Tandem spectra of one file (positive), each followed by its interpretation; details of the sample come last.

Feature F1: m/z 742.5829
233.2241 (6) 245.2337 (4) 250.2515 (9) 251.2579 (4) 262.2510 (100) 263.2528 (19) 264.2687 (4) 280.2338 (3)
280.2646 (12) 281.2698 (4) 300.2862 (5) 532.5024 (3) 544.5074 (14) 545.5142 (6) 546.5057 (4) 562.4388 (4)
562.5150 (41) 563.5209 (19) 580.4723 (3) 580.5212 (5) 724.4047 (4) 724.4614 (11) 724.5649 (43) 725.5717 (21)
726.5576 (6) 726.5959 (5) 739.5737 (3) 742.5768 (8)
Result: Likely formula C42H79NO9 ([M+H]+, ion C42H80NO9+). Class: Sphingolipids. Observed at 539 s.
Fragment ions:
- 233.2241 C17H29+
- 250.2515 C17H32N+
- 262.2510 C18H32N+
- 280.2646 C18H34NO+
- 544.5074 C36H66NO2+ loss of C6H14O7
- 562.5150 C36H68NO3+ loss of C6H12O6
- 724.5649 C42H78NO8+ loss of H2O
- 726.5576 C41H76NO9+ loss of CH4
- 742.5768 precursor

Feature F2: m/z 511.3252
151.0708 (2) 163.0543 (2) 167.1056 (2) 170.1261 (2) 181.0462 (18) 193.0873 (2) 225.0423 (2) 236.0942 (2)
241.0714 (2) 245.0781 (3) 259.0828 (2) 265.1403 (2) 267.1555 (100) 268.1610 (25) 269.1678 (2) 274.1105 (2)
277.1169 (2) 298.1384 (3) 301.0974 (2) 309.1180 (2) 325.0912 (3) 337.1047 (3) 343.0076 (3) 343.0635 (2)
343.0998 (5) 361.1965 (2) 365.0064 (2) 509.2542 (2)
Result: The ion is C26H48NaO8+. Observed at 179 s.
Fragment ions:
- 181.0462 C7H10NaO4+
- 267.1555 C13H24NaO4+

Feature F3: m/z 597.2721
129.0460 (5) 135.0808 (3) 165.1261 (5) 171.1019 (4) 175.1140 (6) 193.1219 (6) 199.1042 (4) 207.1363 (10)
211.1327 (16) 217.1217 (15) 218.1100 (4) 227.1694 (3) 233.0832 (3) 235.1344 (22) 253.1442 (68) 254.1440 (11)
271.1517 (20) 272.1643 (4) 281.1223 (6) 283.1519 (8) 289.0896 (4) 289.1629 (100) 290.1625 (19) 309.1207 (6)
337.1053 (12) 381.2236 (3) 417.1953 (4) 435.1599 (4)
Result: Likely formula C26H44O15 ([M+H]+, ion C26H45O15+). Observed at 168 s.
Fragment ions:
- 165.1261 C11H17O+
- 171.1019 C9H15O3+
- 193.1219 C12H17O2+
- 207.1363 C13H19O2+
- 211.1327 C12H19O3+
- 217.1217 C14H17O2+
- 235.1344 C14H19O3+
- 253.1442 C14H21O4+
- 271.1517 C14H23O5+
- 281.1223 C11H21O8+
- 283.1519 C15H23O5+
- 289.0896 C12H17O8+
- 289.1629 C14H25O6+
- 309.1207 C12H21O9+

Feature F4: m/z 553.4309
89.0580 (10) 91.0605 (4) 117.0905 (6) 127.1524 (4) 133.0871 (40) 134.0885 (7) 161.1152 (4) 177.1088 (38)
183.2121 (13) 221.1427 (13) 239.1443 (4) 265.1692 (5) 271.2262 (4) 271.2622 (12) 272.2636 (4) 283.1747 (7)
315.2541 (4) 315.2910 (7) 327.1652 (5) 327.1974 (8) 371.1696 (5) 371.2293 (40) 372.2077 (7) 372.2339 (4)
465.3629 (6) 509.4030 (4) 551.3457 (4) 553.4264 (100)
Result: Likely formula C29H60O9 ([M+H]+, ion C29H61O9+). Observed at 398 s.
Ranked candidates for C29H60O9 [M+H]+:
- CCCCCCCCCCCCCOCCOCCOCCOCCOCCOCCOCCOCCO, p=0.36
- CC(C)CCCCCCCCCCOCCOCCOCCOCCOCCOCCOCCOCCO, p=0.05
- other, p=0.59
Fragment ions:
- 89.0580 C4H9O2+
- 117.0905 C6H13O2+
- 133.0871 C6H13O3+
- 183.2121 C13H27+
- 239.1443 C17H19O+
- 271.2262 C16H31O3+
- 271.2622 C17H35O2+
- 283.1747 C12H27O7+
- 315.2910 C19H39O3+
- 327.1652 C13H27O9+
- 371.2293 C16H35O9+ loss of C13H26
- 465.3629 C28H49O5+ loss of CH12O4
- 509.4030 C27H57O8+ loss of C2H4O
- 553.4264 precursor

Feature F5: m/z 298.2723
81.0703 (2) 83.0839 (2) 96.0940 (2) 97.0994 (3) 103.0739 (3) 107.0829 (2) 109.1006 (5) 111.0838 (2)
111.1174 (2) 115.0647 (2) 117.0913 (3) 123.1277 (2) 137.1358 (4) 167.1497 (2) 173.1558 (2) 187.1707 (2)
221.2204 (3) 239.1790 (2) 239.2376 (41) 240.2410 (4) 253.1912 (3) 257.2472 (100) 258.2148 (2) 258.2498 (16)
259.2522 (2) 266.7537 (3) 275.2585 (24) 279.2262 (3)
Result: The ion is C18H36NO2+. Observed at 458 s.
Fragment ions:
- 109.1006 C8H13+ loss of C10H23NO2
- 239.2376 C16H31O+ loss of C2H5NO
- 257.2472 C16H33O2+ loss of C2H3N

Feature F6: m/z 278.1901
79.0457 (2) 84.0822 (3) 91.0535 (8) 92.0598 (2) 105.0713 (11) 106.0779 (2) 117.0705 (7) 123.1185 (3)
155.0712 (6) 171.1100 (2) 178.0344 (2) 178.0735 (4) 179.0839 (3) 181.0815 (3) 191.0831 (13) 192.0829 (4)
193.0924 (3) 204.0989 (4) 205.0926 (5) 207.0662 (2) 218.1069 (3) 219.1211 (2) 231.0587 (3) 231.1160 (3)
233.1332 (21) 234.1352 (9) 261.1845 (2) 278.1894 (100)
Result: The ion is C20H24N+. Observed at 248 s.
Fragment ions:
- 84.0822 C5H10N+ loss of C15H14
- 91.0535 C7H7+ loss of C13H17N
- 105.0713 C8H9+ loss of C12H15N
- 117.0705 C9H9+ loss of C11H15N
- 123.1185 C9H15+ loss of C11H9N
- 179.0839 C14H11+ loss of C6H13N
- 192.0829 C14H10N+ loss of C6H14
- 233.1332 C18H17+ loss of C2H7N
- 278.1894 precursor

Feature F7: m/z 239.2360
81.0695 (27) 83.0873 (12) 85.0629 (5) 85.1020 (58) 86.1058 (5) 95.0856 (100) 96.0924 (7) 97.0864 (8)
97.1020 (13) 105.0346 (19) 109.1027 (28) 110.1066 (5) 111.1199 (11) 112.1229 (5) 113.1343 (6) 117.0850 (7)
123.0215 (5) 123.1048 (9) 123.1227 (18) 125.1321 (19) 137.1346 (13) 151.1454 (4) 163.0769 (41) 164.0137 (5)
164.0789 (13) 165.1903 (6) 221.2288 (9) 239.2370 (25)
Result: The ion is C16H31O+. Observed at 457 s.
Fragment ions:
- 81.0695 C6H9+ loss of C10H22O
- 83.0873 C6H11+ loss of C10H20O
- 85.1020 C6H13+ loss of C10H18O
- 95.0856 C7H11+ loss of C9H20O
- 97.1020 C7H13+ loss of C9H18O
- 109.1027 C8H13+ loss of C8H18O
- 113.1343 C8H17+ loss of C8H14O
- 125.1321 C9H17+ loss of C7H14O
- 221.2288 C16H29+ loss of H2O
- 239.2370 precursor

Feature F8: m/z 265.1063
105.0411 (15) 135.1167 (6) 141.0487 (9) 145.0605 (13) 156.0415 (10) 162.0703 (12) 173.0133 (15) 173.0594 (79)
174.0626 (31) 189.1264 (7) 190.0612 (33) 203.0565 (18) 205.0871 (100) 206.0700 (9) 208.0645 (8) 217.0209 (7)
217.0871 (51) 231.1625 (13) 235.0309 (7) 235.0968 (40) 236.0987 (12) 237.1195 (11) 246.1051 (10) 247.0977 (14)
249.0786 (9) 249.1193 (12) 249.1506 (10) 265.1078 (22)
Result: The ion is C14H17O5+. Observed at 184 s.
Ranked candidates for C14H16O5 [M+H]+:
- COC(=O)C1=C(O)CCc2c1ccc(OC)c2OC, p=0.18
- COC(=O)C12C=CC(=O)C3(OC)OCC(C=CC1)C23, p=0.05
- COC(=O)C1CC(=O)c2c(cc(OC)cc2OC)C1, p=0.04
- other, p=0.73
Fragment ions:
- 135.1167 C10H15+ loss of C4H2O5
- 173.0594 C11H9O2+ loss of C3H8O3
- 205.0871 C12H13O3+ loss of C2H4O2
- 217.0871 C13H13O3+ loss of CH4O2
- 235.0968 C13H15O4+ loss of CH2O
- 247.0977 C14H15O4+ loss of H2O
- 249.0786 C13H13O5+ loss of CH4
- 265.1078 precursor

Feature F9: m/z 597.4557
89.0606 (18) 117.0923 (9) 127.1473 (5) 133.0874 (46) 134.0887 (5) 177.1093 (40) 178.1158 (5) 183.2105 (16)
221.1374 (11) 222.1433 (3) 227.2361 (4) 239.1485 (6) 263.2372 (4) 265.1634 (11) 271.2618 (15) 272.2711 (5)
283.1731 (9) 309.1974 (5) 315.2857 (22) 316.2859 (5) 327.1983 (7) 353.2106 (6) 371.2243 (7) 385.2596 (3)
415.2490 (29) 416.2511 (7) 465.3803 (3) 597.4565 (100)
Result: Likely formula C31H64O10 ([M+H]+, ion C31H65O10+). Observed at 405 s.
Ranked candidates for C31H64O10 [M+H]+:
- CCCCCCCCCCCCCOCCOCCOCCOCCOCCOCCOCCOCCOCCO, p=0.16
- CC(C)CCCCCCCCCCOCCOCCOCCOCCOCCOCCOCCOCCOCCO, p=0.05
- other, p=0.79
Fragment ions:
- 89.0606 C4H9O2+
- 117.0923 C6H13O2+
- 127.1473 C9H19+
- 133.0874 C6H13O3+
- 183.2105 C13H27+
- 221.1374 C10H21O5+
- 227.2361 C15H31O+
- 239.1485 C10H23O6+
- 263.2372 C18H31O+
- 265.1634 C12H25O6+
- 271.2618 C17H35O2+
- 283.1731 C12H27O7+
- 371.2243 C16H35O9+
- 465.3803 C25H53O7+ loss of C6H12O3
- 597.4565 precursor

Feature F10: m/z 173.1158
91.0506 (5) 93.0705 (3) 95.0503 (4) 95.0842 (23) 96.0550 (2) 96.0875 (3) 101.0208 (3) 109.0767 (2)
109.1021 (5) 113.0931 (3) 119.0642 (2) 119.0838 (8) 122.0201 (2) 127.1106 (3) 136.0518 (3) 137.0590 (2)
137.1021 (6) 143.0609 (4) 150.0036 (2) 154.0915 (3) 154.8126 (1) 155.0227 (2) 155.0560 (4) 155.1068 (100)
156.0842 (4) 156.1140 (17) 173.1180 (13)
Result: Likely formula C9H16O3 ([M+H]+, ion C9H17O3+). Observed at 224 s.
Ranked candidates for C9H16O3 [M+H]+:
- Hexacyclonate, O=C(O)CC1(CO)CCCCC1, p=0.24
- 6-(2-hydroxybutyl)oxan-2-one, CCC(O)CC1CCCC(=O)O1, p=0.09
- FA 9:1+1O, O=CCCCCCCCC(=O)O, p=0.08
- 8-oxo-nonanoic acid, CC(=O)CCCCCCC(=O)O, p=0.07
- other, p=0.52
Fragment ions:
- 95.0503 C6H7O+ loss of C3H10O2
- 95.0842 C7H11+ loss of C2H6O3
- 109.1021 C8H13+ loss of CH2O2 + H2O
- 119.0838 C9H11+ loss of 3 H2O
- 155.1068 C9H15O2+ loss of H2O
- 173.1180 precursor

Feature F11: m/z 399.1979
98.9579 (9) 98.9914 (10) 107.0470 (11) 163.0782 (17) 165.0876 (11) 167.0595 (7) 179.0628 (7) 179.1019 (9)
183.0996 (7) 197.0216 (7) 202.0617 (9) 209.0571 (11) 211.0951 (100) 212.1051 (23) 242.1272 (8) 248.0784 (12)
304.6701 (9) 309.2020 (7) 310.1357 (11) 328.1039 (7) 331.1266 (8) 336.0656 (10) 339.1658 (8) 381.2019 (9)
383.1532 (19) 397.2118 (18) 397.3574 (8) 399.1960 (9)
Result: The ion is C18H32NaO8+. Another ion of the same compound would help confirm this. Observed at 187 s.
Fragment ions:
- 107.0470 C5H8NaO+
- 165.0876 C8H14NaO2+
- 309.2020 C16H30NaO4+ loss of C2H2O4
- 399.1960 precursor

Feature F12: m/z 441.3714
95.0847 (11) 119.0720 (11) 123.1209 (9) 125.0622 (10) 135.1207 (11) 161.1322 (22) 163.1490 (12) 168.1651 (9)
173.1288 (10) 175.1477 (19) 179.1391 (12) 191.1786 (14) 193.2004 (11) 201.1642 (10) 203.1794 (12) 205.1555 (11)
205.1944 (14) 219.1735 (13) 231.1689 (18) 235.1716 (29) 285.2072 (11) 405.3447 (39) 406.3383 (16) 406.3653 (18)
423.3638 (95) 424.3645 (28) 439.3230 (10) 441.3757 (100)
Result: The ion is C30H49O2+. Observed at 456 s.
Fragment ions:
- 95.0847 C7H11+
- 161.1322 C12H17+
- 163.1490 C12H19+
- 175.1477 C13H19+
- 191.1786 C14H23+
- 201.1642 C15H21+
- 203.1794 C15H23+
- 205.1944 C15H25+
- 219.1735 C15H23O+
- 235.1716 C15H23O2+
- 423.3638 C30H47O+ loss of H2O
- 441.3757 precursor

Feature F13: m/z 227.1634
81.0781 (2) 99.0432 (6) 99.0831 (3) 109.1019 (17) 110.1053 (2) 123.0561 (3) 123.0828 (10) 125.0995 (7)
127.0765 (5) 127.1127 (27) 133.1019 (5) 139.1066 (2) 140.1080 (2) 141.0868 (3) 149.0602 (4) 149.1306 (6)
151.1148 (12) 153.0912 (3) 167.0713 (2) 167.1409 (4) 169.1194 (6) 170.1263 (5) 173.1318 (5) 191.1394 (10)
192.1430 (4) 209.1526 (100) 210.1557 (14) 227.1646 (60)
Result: Likely formula C13H22O3 ([M+H]+, ion C13H23O3+). Observed at 179 s.
Fragment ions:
- 99.0432 C5H7O2+ loss of C8H16O
- 109.1019 C8H13+ loss of C5H10O3
- 127.0765 C7H11O2+ loss of C6H12O
- 127.1127 C8H15O+ loss of C5H8O2
- 133.1019 C10H13+ loss of C3H10O3
- 173.1318 C13H17+ loss of 3 H2O
- 209.1526 C13H21O2+ loss of H2O
- 227.1646 precursor

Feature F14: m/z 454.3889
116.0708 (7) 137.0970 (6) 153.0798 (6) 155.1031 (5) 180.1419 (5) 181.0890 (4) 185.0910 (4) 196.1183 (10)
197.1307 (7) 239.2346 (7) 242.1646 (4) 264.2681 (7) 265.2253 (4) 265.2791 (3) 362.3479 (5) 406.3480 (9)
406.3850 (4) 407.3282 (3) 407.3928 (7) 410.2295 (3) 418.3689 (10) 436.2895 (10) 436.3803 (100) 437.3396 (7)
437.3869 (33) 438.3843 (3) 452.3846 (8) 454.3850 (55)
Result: Best ion formula, uncertain: C27H52NO4+. Observed at 515 s.
Fragment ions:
- 116.0708 C5H10NO2+
- 137.0970 C9H13O+
- 197.1307 C15H17+
- 239.2346 C16H31O+
- 264.2681 C18H34N+ loss of C9H18O4
- 418.3689 C27H48NO2+ loss of 2 H2O
- 436.3803 C27H50NO3+ loss of H2O
- 454.3850 precursor

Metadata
Sample origin: Homo sapiens
Instrument: maXis
Material: skin swab
Extract: 80% methanol
Treatment: decomposition of donor body outdoors
Clinical group: deceased
Method: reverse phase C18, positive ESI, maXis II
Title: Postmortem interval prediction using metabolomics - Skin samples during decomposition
